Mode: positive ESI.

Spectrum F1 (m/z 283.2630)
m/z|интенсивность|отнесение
81.0690|0.567|C6H9+
83.0854|0.786|C6H11+
93.0703|0.478|C7H9+ loss of C11H26O2
95.0845|0.781|C7H11+ loss of C11H24O2
97.0645|0.376|C6H9O+ loss of C12H26O
97.1007|0.769|C7H13+ loss of C11H22O2
102.0909|0.344|
111.0793|0.360|C7H11O+ loss of C11H24O
121.1002|1.000|C9H13+ loss of C9H22O2
125.0985|0.417|
135.0976|0.316|
135.1156|0.461|C10H15+ loss of C8H20O2
137.1280|0.283|
149.1308|0.287|
167.1410|0.304|
247.2427|0.745|C18H31+ loss of 2 H2O
265.2509|0.984|C18H33O+ loss of H2O
283.2602|0.458|C18H35O2+ (precursor)
Result: Ion formula C18H35O2+; adduct and structure open. Possibly formed in the source. Retention 6.7 min.

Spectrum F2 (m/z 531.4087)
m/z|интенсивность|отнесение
77.0065|0.072|
83.0862|0.056|C6H11+
85.1014|0.171|C6H13+
99.1161|0.080|C7H15+
105.0003|1.000|C3H5O2S+
111.1164|0.097|C8H15+
123.0107|0.244|C3H7O3S+
167.1793|0.074|C12H23+
169.1928|0.096|
256.2642|0.126|
257.2666|0.053|
273.1892|0.119|
291.1980|0.120|C15H31O3S+
345.2075|0.409|C18H33O4S+ loss of C12H26O
510.4894|0.240|
511.5001|0.116|
528.5009|0.070|
531.4102|0.173|C30H59O5S+ (precursor)
Result: C30H58O5S, [M+H]+: C(CSCCC(=O)OCCCCCCCCCCCC)C(=O)OCCCCCCC(O)CCCCC or an isomer (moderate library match). Chain, branch and double-bond positions are not determined. Retention 8.1 min.

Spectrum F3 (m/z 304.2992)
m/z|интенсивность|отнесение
80.0495|0.160|C5H6N+
96.0436|0.021|
105.0690|0.013|C8H9+ loss of C13H29N
110.0733|0.016|
173.0952|0.010|
207.1180|0.021|
244.1734|0.014|
268.8604|0.022|
275.2570|0.013|
284.3126|0.011|
304.2991|1.000|C21H38N+ (precursor)
Result: Ion formula C21H38N+; adduct and structure open. Class: Pyridines and derivatives. Retention 6.2 min.

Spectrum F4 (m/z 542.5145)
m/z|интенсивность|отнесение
79.0543|0.024|
81.0704|0.043|C6H9+
83.0890|0.024|
95.0841|0.022|
97.1016|0.026|
114.0897|0.024|
171.1400|0.044|
240.2659|0.051|
252.2684|0.145|C17H34N+
270.2787|0.230|C17H36NO+
271.2810|0.044|
272.2565|0.066|C16H34NO2+
288.2856|0.023|
506.4964|0.104|
524.5023|1.000|C33H66NO3+ loss of H2O
525.5054|0.372|
526.5129|0.059|
542.5129|0.240|C33H68NO4+ (precursor)
Result: C33H68NO4+; most likely C33H67NO4 as [M+H]+. No structure assigned. Retention 8.3 min.

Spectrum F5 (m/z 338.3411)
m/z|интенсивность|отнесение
81.0700|0.046|C6H9+
83.0855|0.116|C6H11+
95.0853|0.051|C7H11+
97.1009|0.100|C7H13+
100.0757|0.045|C5H10NO+
109.1007|0.054|C8H13+
111.1163|0.083|C8H15+
114.0904|0.058|C6H12NO+
128.1062|0.064|C7H14NO+
135.1157|0.055|C10H15+
142.1225|0.039|C8H16NO+ loss of C14H28
149.1326|0.037|C11H17+ loss of C11H27NO
156.1380|0.040|C9H18NO+ loss of C13H26
184.1687|0.036|C11H22NO+ loss of C11H22
303.3038|0.140|C22H39+ loss of H2O + NH3
321.3148|0.272|C22H41O+ loss of NH3
322.3190|0.059|
338.3412|1.000|C22H44NO+ (precursor)
Result: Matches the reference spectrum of FA 22:1 amide: C22H43NO, ion [M+H]+. Double-bond position and branching are not determined. Retention 7.5 min.

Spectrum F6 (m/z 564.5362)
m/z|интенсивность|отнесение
79.0541|0.022|
109.1027|0.035|
252.2701|0.071|
253.2708|0.029|
264.2673|1.000|C18H34N+
265.2723|0.186|
282.2776|0.120|C18H36NO+
283.2859|0.040|
309.3289|0.023|
310.3059|0.046|
508.5007|0.021|
516.5195|0.034|
517.5189|0.027|
528.5124|0.057|C36H66NO+ loss of 2 H2O
529.5079|0.030|
546.5229|0.305|C36H68NO2+ loss of H2O
547.5288|0.106|
548.5249|0.032|
Result: [M+H]+ of Cer 18:1;O2/18:1, C36H69NO3 (rule-based lipid annotation). Retention 8.9 min.

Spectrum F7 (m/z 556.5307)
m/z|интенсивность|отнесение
81.0706|0.061|C6H9+
95.0842|0.058|
97.1009|0.097|C7H13+
124.0858|0.068|
240.2677|0.047|C16H34N+
252.2670|0.156|C17H34N+
268.2588|0.051|
270.2777|0.293|C17H36NO+
271.2805|0.049|
271.2958|0.053|
284.2965|0.104|
520.5035|0.159|
521.5139|0.102|
536.5107|0.046|
538.5184|1.000|C34H68NO3+ loss of H2O
539.5257|0.291|
540.5280|0.078|
556.5303|0.656|C34H70NO4+ (precursor)
Result: C34H70NO4+; most likely C34H69NO4 as [M+H]+. No structure assigned. Class: Sphingolipids. Retention 8.2 min.

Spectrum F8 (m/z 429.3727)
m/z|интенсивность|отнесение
95.0855|0.042|C7H11+
105.0712|0.040|
115.0544|0.042|C9H7+
121.1004|0.039|C9H13+
135.0771|0.052|
149.0960|0.118|C10H13O+
163.1087|0.118|
165.0913|0.669|C10H13O2+
166.0965|0.053|
167.0715|0.055|
177.0924|0.053|
191.1059|0.167|C12H15O2+
192.1070|0.039|
203.1049|0.040|
233.1523|0.050|C15H21O2+ loss of C14H28
331.2675|0.040|
411.3586|0.079|
429.3711|1.000|C29H49O2+ (precursor)
Result: Ion formula C29H49O2+; adduct and structure open. Retention 8.3 min.

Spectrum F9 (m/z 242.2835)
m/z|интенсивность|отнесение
85.1010|0.118|C6H13+ loss of C10H23N
99.1135|0.015|
109.0963|0.013|
127.1487|0.010|C9H19+ loss of C7H17N
199.1342|0.012|
242.2828|1.000|C16H36N+ (precursor)
Result: Ion formula C16H36N+; adduct and structure open. Class: Organonitrogen compounds. Retention 5.7 min.

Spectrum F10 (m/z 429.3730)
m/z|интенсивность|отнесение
109.1005|0.044|C8H13+
122.0721|0.040|
136.0875|0.059|
137.0967|0.059|C9H13O+
163.1126|0.225|
164.0814|0.140|
165.0913|1.000|C10H13O2+
166.0936|0.075|
173.1327|0.040|C13H17+
177.0910|0.067|C11H13O2+
191.1051|0.085|
205.1218|0.156|C13H17O2+
219.1408|0.058|
233.1550|0.043|
247.1663|0.058|
401.3326|0.063|
427.3910|0.104|
429.3726|0.804|C29H49O2+ (precursor)
Result: Ion formula C29H49O2+; adduct and structure open. Retention 9.1 min.

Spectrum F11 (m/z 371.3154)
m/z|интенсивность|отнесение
83.0487|0.048|
101.0596|0.247|C5H9O2+
111.0431|0.180|C6H7O2+
113.1315|0.041|
129.0541|1.000|C6H9O3+
130.0574|0.050|
147.0644|0.615|C6H11O4+
148.0685|0.022|
241.1784|0.037|C14H25O3+ loss of C8H18O
Result: Level 2: Di(2-ethylhexyl) adipate | C22H42O4 | [M+H]+ | CCCCC(CC)COC(=O)CCCCC(=O)OCC(CC)CCCC. Compound class: Lipids and lipid-like molecules > Fatty Acyls. Retention 7.3 min.

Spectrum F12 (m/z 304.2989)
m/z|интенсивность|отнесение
80.0497|0.286|C5H6N+
123.1206|0.008|
213.1659|0.009|
215.1065|0.013|
223.0973|0.010|
258.1432|0.012|
264.0815|0.007|
287.2726|0.012|C21H35+ loss of NH3
296.8209|0.008|
301.7865|0.006|
304.3003|1.000|C21H38N+ (precursor)
Result: Ion formula C21H38N+; adduct and structure open. Class: Pyridines and derivatives. Retention 6.3 min.

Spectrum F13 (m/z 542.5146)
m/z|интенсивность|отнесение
79.0541|0.039|
95.0857|0.044|C7H11+
97.1011|0.041|C7H13+
109.0983|0.036|
142.0241|0.044|
145.1005|0.042|C11H13+
252.2677|0.146|C17H34N+
254.2467|0.045|C16H32NO+
270.2774|0.232|C17H36NO+
272.2598|0.080|
288.2905|0.071|C17H38NO2+
309.2771|0.073|
506.4928|0.127|C33H64NO2+ loss of 2 H2O
507.4999|0.048|
524.5042|1.000|C33H66NO3+ loss of H2O
525.5062|0.334|
526.5099|0.091|
542.5099|0.302|C33H68NO4+ (precursor)
Result: C33H68NO4+; most likely C33H67NO4 as [M+H]+. No structure assigned. Class: Sphingolipids. Retention 8.4 min.

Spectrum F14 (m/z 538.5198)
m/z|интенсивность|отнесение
81.0693|0.036|
82.0650|0.048|C5H8N+
119.0845|0.038|
121.1031|0.043|
133.1041|0.038|
137.1324|0.037|
236.2372|0.145|C16H30N+
252.2684|0.060|C17H34N+
264.2690|1.000|C18H34N+
265.2720|0.211|
282.2764|0.131|
444.3755|0.102|
490.4944|0.051|C33H64NO+ loss of CH4O2
502.5038|0.080|
520.5105|0.356|
521.5132|0.124|
536.4200|0.037|
536.4507|0.039|
Result: ceramide; Cer 18:1;O2/16:0; C34H67NO3; [M+H]+. Retention 8.8 min.

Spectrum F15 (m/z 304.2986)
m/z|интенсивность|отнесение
80.0500|0.210|C5H6N+
97.0659|0.007|
202.0799|0.009|
213.1569|0.008|
259.1468|0.006|
259.2385|0.008|
273.9548|0.010|
285.2223|0.011|
304.2991|1.000|C21H38N+ (precursor)
Result: Ion formula C21H38N+; adduct and structure open. Class: Pyridines and derivatives. Retention 6.2 min.

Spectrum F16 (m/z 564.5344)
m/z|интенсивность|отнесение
82.0649|0.052|C5H8N+
105.0693|0.025|
252.2661|0.085|
262.2564|0.030|
264.2666|1.000|C18H34N+
265.2701|0.139|
266.2836|0.058|C18H36N+
281.2547|0.030|
282.2783|0.170|C18H36NO+
284.2942|0.042|C18H38NO+
310.3067|0.094|
327.3366|0.064|
516.5069|0.030|
528.5137|0.070|C36H66NO+ loss of 2 H2O
529.5152|0.027|
546.5221|0.392|C36H68NO2+ loss of H2O
547.5150|0.091|
548.5323|0.062|
Result: Fragments are those of a ceramide. Mass fits Cer 18:1;O2/18:1, C36H69NO3, as [M+H]+. Double-bond positions are not determined. Retention 9.0 min.

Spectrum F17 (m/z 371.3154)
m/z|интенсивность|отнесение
83.0514|0.068|
101.0590|0.452|C5H9O2+
102.0645|0.026|
111.0443|0.194|C6H7O2+
112.0451|0.027|
113.1318|0.025|
115.0581|0.025|
129.0543|1.000|C6H9O3+
130.0583|0.107|
147.0645|0.495|C6H11O4+
148.0669|0.045|
241.1776|0.028|
259.1982|0.024|
369.3029|0.020|
Result: C22H42O4, [M+H]+: Di(2-ethylhexyl) adipate or an isomer (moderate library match). CCCCC(CC)COC(=O)CCCCC(=O)OCC(CC)CCCC. Belongs to Fatty Acyls. Retention 7.2 min.

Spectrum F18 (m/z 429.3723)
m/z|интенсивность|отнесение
85.0667|0.073|
121.0636|0.135|C8H9O+
130.0771|0.091|
137.0954|0.147|C9H13O+
149.0962|0.125|C10H13O+
163.1118|0.144|C11H15O+
164.0790|0.175|
165.0906|1.000|C10H13O2+
173.1337|0.069|
177.0903|0.156|C11H13O2+
190.0981|0.109|C12H14O2+•
203.1074|0.087|
207.1756|0.069|
331.2651|0.071|
373.3289|0.118|
427.2620|0.067|
427.3904|0.220|
429.3714|0.706|C29H49O2+ (precursor)
Result: Ion formula C29H49O2+; adduct and structure open. Retention 9.1 min.

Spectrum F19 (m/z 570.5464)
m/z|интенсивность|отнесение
83.0864|0.038|
95.0849|0.056|C7H11+
97.1011|0.061|C7H13+
109.1014|0.069|C8H13+
123.1163|0.041|C9H15+
254.2840|0.052|C17H36N+
266.2813|0.229|
284.2939|0.415|C18H38NO+
285.2945|0.112|
302.3055|0.062|C18H40NO2+
326.3050|0.040|
510.4892|0.059|
516.5156|0.041|
534.5205|0.131|
552.5356|1.000|C35H70NO3+ loss of H2O
553.5358|0.232|
554.5413|0.076|
570.5479|0.519|C35H72NO4+ (precursor)
Result: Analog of Cer 34:0;O3; mass difference +14.0157, +CH2. Likely C35H71NO4, observed as [M+H]+. Probably one more CH2 (methylated form or homolog); the site is not known. The scaffold is a hypothesis. Retention 8.5 min.

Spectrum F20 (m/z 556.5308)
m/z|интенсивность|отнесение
81.0695|0.083|C6H9+
95.0864|0.122|
109.1000|0.066|C8H13+
240.2741|0.061|
252.2693|0.142|
266.2915|0.051|
268.2614|0.069|
270.2780|0.442|C17H36NO+
271.2823|0.091|
284.2962|0.115|
286.2753|0.068|
520.5067|0.148|C34H66NO2+ loss of 2 H2O
521.5111|0.062|
522.5175|0.052|
536.4995|0.052|
538.5187|1.000|C34H68NO3+ loss of H2O
539.5232|0.352|
556.5295|0.583|
Result: C34H70NO4+; most likely C34H69NO4 as [M+H]+. No structure assigned. Class: Sphingolipids. Retention 8.2 min.

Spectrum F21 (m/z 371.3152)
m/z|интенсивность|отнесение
83.0493|0.041|
101.0595|0.254|C5H9O2+
111.0436|0.228|C6H7O2+
113.1322|0.042|
129.0540|1.000|C6H9O3+
130.0574|0.054|
147.0647|0.559|C6H11O4+
148.0689|0.038|
241.1792|0.037|C14H25O3+ loss of C8H18O
Result: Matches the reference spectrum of Di(2-ethylhexyl) adipate. Formula C22H42O4, ion [M+H]+, structure O(CC(CC)CCCC)C(=O)CCCCC(=O)OCC(CC)CCCC. Retention 7.3 min.

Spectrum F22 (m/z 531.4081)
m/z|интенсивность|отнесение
77.0046|0.047|C2H5OS+
85.1008|0.142|C6H13+
95.0878|0.034|
97.1018|0.089|C7H13+
99.1166|0.074|C7H15+
104.9998|1.000|C3H5O2S+
111.1167|0.051|C8H15+
113.1313|0.056|C8H17+
123.0111|0.222|C3H7O3S+
167.1813|0.035|
169.1941|0.082|C12H25+
273.1860|0.078|
291.1984|0.081|C15H31O3S+
345.2093|0.275|C18H33O4S+ loss of C12H26O
346.2133|0.052|
363.2178|0.037|C18H35O5S+ loss of C12H24
510.4881|0.066|
531.4064|0.198|C30H59O5S+ (precursor)
Result: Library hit: CCCCCCCCCCCCOC(=O)CCSCCC(=O)OCCCCCCC(O)CCCCC; C30H58O5S; [M+H]+. Chain isomers are possible. Retention 8.1 min.

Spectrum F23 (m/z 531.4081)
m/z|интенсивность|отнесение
77.0047|0.087|C2H5OS+
85.1021|0.109|
97.1017|0.067|C7H13+
99.1169|0.117|C7H15+
104.9998|1.000|C3H5O2S+
106.0010|0.040|
111.1153|0.080|
123.0105|0.239|C3H7O3S+
125.1320|0.028|C9H17+
169.1946|0.114|C12H25+
241.2181|0.049|
273.1900|0.074|
291.1964|0.130|
345.2074|0.298|C18H33O4S+ loss of C12H26O
346.2115|0.075|
510.4883|0.060|
511.4864|0.045|
531.4102|0.177|C30H59O5S+ (precursor)
Result: [M+H]+ of C30H58O5S; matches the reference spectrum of CCCCCCCCCCCCOC(=O)CCSCCC(=O)OCCCCCCC(O)CCCCC. Branching and double-bond position are not determined by this spectrum. Retention 8.1 min.

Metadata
Sample origin: Homo sapiens
Instrument: maXis
Sample: treatment: diet with fewer than 10 types of plants; method: maXis QTOF LC-MS
Data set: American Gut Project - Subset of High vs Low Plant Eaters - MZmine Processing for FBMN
